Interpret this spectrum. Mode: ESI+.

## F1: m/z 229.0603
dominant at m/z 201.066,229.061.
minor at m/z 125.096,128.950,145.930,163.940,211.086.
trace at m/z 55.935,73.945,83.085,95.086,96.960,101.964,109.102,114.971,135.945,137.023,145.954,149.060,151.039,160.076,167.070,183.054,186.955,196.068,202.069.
Ion C12H9N2O3+, likely [M+H]+ of C12H8N2O3; structure open. (p = 0.96). Retention time: 7.8 min.
Peak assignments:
  m/z 201.066 C11H9N2O2+ (loss of CO)
  m/z 229.061 precursor

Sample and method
Organisms in the study include: Aspergillaceae sp., Meruliaceae sp.
MS platform: Q Exactive Plus
This injection: extract: 50/50 methanol/water; material: unwetted wood shavings
Dataset: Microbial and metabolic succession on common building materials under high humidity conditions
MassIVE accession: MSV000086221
